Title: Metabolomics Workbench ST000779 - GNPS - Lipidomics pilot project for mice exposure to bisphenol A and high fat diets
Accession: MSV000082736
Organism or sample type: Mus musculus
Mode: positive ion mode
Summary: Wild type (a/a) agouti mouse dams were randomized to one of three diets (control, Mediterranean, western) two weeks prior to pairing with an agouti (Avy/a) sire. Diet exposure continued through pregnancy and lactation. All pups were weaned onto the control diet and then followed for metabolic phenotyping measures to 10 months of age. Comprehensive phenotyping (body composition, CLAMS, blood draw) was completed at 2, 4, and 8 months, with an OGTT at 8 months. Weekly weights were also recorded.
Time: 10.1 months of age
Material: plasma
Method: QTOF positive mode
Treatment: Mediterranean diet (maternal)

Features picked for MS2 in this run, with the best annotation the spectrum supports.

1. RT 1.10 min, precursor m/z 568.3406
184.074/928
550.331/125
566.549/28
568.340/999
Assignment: Ion formula C30H51NO7P+; adduct and structure open. Class: Glycerophospholipids.
Peak assignments: m/z 184.074 C5H15NO4P+; m/z 550.331 C30H49NO6P+; m/z 568.340 C30H51NO7P+ (precursor)

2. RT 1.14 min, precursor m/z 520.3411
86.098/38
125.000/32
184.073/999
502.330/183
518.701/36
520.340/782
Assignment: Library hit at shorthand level: LPC 18:2 | C26H50NO7P | [M+H]+. Compound class: lysophosphatidylcholine.
Peak assignments: m/z 86.098 C5H12N+; m/z 125.000 C2H6O4P+; m/z 184.073 C5H15NO4P+; m/z 502.330 C26H49NO6P+; m/z 520.340 C26H51NO7P+ (precursor)

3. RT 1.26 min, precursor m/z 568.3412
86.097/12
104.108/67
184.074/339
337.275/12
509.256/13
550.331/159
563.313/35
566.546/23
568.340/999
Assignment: LPC 22:6, C30H50NO7P, [M+H]+; lysophosphatidylcholine by its class-specific fragments.
Peak assignments: m/z 104.108 C5H14NO+; m/z 184.074 C5H15NO4P+; m/z 550.331 C30H49NO6P+; m/z 568.340 C30H51NO7P+ (precursor)

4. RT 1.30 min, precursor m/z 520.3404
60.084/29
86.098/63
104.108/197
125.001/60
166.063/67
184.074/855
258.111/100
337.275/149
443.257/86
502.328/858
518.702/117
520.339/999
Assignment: [M+H]+ of LPC 18:2, C26H50NO7P (rule-based lipid annotation).
Peak assignments: m/z 104.108 C5H14NO+; m/z 125.001 C2H6O4P+; m/z 166.063 C5H13NO3P+; m/z 184.074 C5H15NO4P+; m/z 258.111 C8H21NO6P+; m/z 337.275 C21H37O3+; m/z 443.257 C23H40O6P+; m/z 502.328 C26H49NO6P+; m/z 520.339 C26H51NO7P+ (precursor)

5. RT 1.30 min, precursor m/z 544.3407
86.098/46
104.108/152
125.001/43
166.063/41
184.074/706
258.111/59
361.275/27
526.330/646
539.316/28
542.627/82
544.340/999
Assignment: Fragments are those of a lysophosphatidylcholine. Mass fits LPC 20:4, C28H50NO7P, as [M+H]+. The chain is known only by its carbons and double bonds.
Peak assignments: m/z 104.108 C5H14NO+; m/z 125.001 C2H6O4P+; m/z 166.063 C5H13NO3P+; m/z 184.074 C5H15NO4P+; m/z 526.330 C28H49NO6P+; m/z 544.340 C28H51NO7P+ (precursor)

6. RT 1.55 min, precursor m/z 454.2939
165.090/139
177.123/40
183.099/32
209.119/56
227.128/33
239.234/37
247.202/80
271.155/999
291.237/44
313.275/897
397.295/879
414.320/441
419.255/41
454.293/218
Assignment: Level 3: LPE 16:0 | C21H44NO7P | [M+H]+. Branching and the place of the chain on the backbone are not determined.
Peak assignments: m/z 209.119 C12H17O3+; m/z 313.275 C19H37O3+; m/z 419.255 C21H40O6P+; m/z 454.293 C21H45NO7P+ (precursor)

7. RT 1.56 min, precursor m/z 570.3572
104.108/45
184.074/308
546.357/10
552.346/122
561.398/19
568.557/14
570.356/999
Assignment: [M+H]+ of LPC 22:5, C30H52NO7P (rule-based lipid annotation). The chain is known only by its carbons and double bonds.
Peak assignments: m/z 104.108 C5H14NO+; m/z 184.074 C5H15NO4P+; m/z 552.346 C30H51NO6P+; m/z 570.356 C30H53NO7P+ (precursor)

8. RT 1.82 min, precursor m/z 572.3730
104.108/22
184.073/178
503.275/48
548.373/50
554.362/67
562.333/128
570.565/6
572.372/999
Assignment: lysophosphatidylcholine; LPC 22:4; C30H54NO7P; [M+H]+. The chain is known only by its carbons and double bonds.
Peak assignments: m/z 104.108 C5H14NO+; m/z 184.073 C5H15NO4P+; m/z 554.362 C30H53NO6P+; m/z 572.372 C30H55NO7P+ (precursor)

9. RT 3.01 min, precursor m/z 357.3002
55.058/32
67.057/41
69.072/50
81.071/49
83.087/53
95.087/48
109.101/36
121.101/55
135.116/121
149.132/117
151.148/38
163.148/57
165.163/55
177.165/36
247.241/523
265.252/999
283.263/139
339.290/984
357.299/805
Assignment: Ion formula C21H41O4+; adduct and structure open. Class: Glycerolipids.
Peak assignments: m/z 81.071 C6H9+; m/z 83.087 C6H11+; m/z 95.087 C7H11+; m/z 121.101 C9H13+; m/z 135.116 C10H15+; m/z 149.132 C11H17+; m/z 163.148 C12H19+; m/z 247.241 C18H31+; m/z 265.252 C18H33O+; m/z 283.263 C18H35O2+; m/z 339.290 C21H39O3+; m/z 357.299 C21H41O4+ (precursor)

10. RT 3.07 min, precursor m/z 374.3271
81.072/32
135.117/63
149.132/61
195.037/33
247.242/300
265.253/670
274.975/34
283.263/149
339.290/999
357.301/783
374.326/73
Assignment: Lipid MG 18:1 (C21H40O4, [M+NH4]+); chains and positions are not fixed.
Peak assignments: m/z 135.117 C10H15+; m/z 149.132 C11H17+; m/z 247.242 C18H31+; m/z 265.253 C18H33O+; m/z 283.263 C18H35O2+; m/z 339.290 C21H39O3+; m/z 357.301 C21H41O4+; m/z 374.326 C21H44NO4+ (precursor)

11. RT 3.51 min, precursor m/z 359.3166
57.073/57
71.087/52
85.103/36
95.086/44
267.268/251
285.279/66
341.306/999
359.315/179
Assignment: [M+H]+ of C21H42O4. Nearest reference: MG 18:0; the fit is partial. Branching and the place of the chain on the backbone are not determined. Compound class: monoacylglycerol.
Peak assignments: m/z 95.086 C7H11+; m/z 267.268 C18H35O+; m/z 285.279 C18H37O2+; m/z 341.306 C21H41O3+; m/z 359.315 C21H43O4+ (precursor)

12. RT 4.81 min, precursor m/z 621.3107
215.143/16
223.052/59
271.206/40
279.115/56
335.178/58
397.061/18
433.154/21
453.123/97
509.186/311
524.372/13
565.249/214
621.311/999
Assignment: C33H51O7P2+; most likely C33H50O7P2 as [M+H]+. No structure assigned. Class: Benzene and substituted derivatives.
Peak assignments: m/z 215.143 C15H19O+; m/z 223.052 C11H12O3P+; m/z 271.206 C19H27O+; m/z 279.115 C15H20O3P+; m/z 397.061 C17H19O7P2+; m/z 433.154 C19H31O7P2+; m/z 453.123 C21H27O7P2+; m/z 509.186 C25H35O7P2+; m/z 565.249 C29H43O7P2+; m/z 621.311 C33H51O7P2+ (precursor)
Possible structures for C33H50O7P2 [M+H]+ (probability): CC(C)(C)c1ccc(OP2OCC3(CO2)COP(=O)(Oc2ccc(C(C)(C)C)cc2C(C)(C)C)OC3)c(C(C)(C)C)c1 (30%); CC(C)(C)c1ccc(OP2(=O)OCC3(CO2)COP(=O)(c2ccc(C(C)(C)C)cc2C(C)(C)C)OC3)c(C(C)(C)C)c1 (in silico) (4%); something else (66%)

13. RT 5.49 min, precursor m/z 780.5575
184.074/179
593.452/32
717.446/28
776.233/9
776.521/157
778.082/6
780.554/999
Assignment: Lipid: PC 36:5 (C44H78NO8P, [M+H]+).
Peak assignments: m/z 184.074 C5H15NO4P+; m/z 593.452 C32H66O7P+; m/z 780.554 C44H79NO8P+ (precursor)

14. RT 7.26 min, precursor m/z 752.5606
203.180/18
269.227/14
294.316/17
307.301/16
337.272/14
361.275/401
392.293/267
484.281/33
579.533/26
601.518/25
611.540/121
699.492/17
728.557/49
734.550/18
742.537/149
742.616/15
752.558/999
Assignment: Lipid PE O-38:5 (C43H78NO7P, [M+H]+); chains and positions are not fixed.
Peak assignments: m/z 203.180 C15H23+; m/z 294.316 C20H40N+; m/z 361.275 C23H37O3+; m/z 484.281 C25H43NO6P+; m/z 579.533 C37H71O4+; m/z 601.518 C39H69O4+; m/z 611.540 C41H71O3+; m/z 734.550 C43H77NO6P+; m/z 752.558 C43H79NO7P+ (precursor)

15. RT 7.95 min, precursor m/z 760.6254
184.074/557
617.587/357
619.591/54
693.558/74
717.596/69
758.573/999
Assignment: Lipid: PC O-35:1 (C43H86NO7P, [M+H]+). Only the total of carbons and double bonds is known.
Peak assignments: m/z 184.074 C5H15NO4P+; m/z 617.587 C41H77O3+; m/z 693.558 C42H78O5P+

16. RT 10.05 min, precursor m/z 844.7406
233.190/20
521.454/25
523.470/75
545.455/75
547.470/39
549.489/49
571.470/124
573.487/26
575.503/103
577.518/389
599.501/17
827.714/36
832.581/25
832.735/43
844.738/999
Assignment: Lipid: TG 50:4 (C53H94O6, [M+NH4]+). Sum composition; the individual chains are not resolved.
Peak assignments: m/z 233.190 C16H25O+; m/z 521.454 C33H61O4+; m/z 523.470 C33H63O4+; m/z 545.455 C35H61O4+; m/z 547.470 C35H63O4+; m/z 549.489 C35H65O4+; m/z 571.470 C37H63O4+; m/z 573.487 C37H65O4+; m/z 575.503 C37H67O4+; m/z 577.518 C37H69O4+; m/z 599.501 C39H67O4+; m/z 827.714 C53H95O6+; m/z 844.738 C53H98NO6+ (precursor)

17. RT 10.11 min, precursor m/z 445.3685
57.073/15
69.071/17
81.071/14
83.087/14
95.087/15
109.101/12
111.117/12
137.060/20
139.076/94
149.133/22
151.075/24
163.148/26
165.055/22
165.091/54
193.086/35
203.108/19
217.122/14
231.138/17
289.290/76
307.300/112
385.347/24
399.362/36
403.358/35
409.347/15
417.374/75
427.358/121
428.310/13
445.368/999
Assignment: Ion formula C29H49O3+; adduct and structure open.
Peak assignments: m/z 81.071 C6H9+; m/z 83.087 C6H11+; m/z 109.101 C8H13+; m/z 111.117 C8H15+; m/z 137.060 C8H9O2+; m/z 139.076 C8H11O2+; m/z 149.133 C11H17+; m/z 151.075 C9H11O2+; m/z 163.148 C12H19+; m/z 165.055 C9H9O3+; m/z 165.091 C10H13O2+; m/z 193.086 C11H13O3+; m/z 203.108 C13H15O2+; m/z 217.122 C14H17O2+; m/z 231.138 C15H19O2+; m/z 289.290 C21H37+; m/z 307.300 C21H39O+; m/z 385.347 C27H45O+; m/z 399.362 C28H47O+; m/z 403.358 C27H47O2+; m/z 409.347 C29H45O+; m/z 417.374 C28H49O2+; m/z 427.358 C29H47O2+; m/z 445.368 C29H49O3+ (precursor)

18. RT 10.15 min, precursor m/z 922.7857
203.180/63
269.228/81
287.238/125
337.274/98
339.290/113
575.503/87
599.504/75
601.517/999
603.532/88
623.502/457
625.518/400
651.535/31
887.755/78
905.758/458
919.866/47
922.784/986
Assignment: triacylglycerol; TG 56:7; C59H100O6; [M+NH4]+. Only the total of carbons and double bonds is known.
Peak assignments: m/z 203.180 C15H23+; m/z 269.228 C20H29+; m/z 287.238 C20H31O+; m/z 337.274 C21H37O3+; m/z 339.290 C21H39O3+; m/z 575.503 C37H67O4+; m/z 599.504 C39H67O4+; m/z 601.517 C39H69O4+; m/z 603.532 C39H71O4+; m/z 623.502 C41H67O4+; m/z 625.518 C41H69O4+; m/z 887.755 C59H99O5+; m/z 905.758 C59H101O6+; m/z 922.784 C59H104NO6+ (precursor)

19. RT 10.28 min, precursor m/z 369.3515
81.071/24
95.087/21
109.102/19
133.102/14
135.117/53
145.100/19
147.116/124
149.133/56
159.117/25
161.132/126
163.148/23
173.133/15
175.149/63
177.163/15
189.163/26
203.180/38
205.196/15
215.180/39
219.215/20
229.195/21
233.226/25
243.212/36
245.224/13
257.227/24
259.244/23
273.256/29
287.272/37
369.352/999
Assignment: Ion formula C27H45+; adduct and structure open. Class: Steroids and steroid derivatives.
Peak assignments: m/z 81.071 C6H9+; m/z 95.087 C7H11+; m/z 109.102 C8H13+; m/z 133.102 C10H13+; m/z 135.117 C10H15+; m/z 147.116 C11H15+; m/z 149.133 C11H17+; m/z 159.117 C12H15+; m/z 161.132 C12H17+; m/z 163.148 C12H19+; m/z 173.133 C13H17+; m/z 175.149 C13H19+; m/z 177.163 C13H21+; m/z 189.163 C14H21+; m/z 203.180 C15H23+; m/z 205.196 C15H25+; m/z 215.180 C16H23+; m/z 229.195 C17H25+; m/z 233.226 C17H29+; m/z 243.212 C18H27+; m/z 257.227 C19H29+; m/z 259.244 C19H31+; m/z 369.352 C27H45+ (precursor)

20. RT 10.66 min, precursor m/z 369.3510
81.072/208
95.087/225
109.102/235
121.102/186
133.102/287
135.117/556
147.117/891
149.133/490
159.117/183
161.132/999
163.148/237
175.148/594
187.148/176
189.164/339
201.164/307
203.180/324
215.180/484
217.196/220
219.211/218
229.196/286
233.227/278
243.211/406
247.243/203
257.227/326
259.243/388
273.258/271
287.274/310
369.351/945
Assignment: Ion formula C27H45+; adduct and structure open. Class: Steroids and steroid derivatives.
Peak assignments: m/z 95.087 C7H11+; m/z 109.102 C8H13+; m/z 121.102 C9H13+; m/z 133.102 C10H13+; m/z 135.117 C10H15+; m/z 147.117 C11H15+; m/z 149.133 C11H17+; m/z 159.117 C12H15+; m/z 161.132 C12H17+; m/z 163.148 C12H19+; m/z 175.148 C13H19+; m/z 187.148 C14H19+; m/z 189.164 C14H21+; m/z 201.164 C15H21+; m/z 203.180 C15H23+; m/z 215.180 C16H23+; m/z 217.196 C16H25+; m/z 219.211 C16H27+; m/z 229.196 C17H25+; m/z 233.227 C17H29+; m/z 243.211 C18H27+; m/z 247.243 C18H31+; m/z 257.227 C19H29+; m/z 259.243 C19H31+; m/z 273.258 C20H33+; m/z 287.274 C21H35+; m/z 369.351 C27H45+ (precursor)

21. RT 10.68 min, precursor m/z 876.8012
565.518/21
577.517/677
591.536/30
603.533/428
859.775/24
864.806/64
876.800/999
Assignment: Lipid: TG 52:2 (C55H102O6, [M+NH4]+).
Peak assignments: m/z 577.517 C37H69O4+; m/z 591.536 C38H71O4+; m/z 603.533 C39H71O4+; m/z 876.800 C55H106NO6+ (precursor)
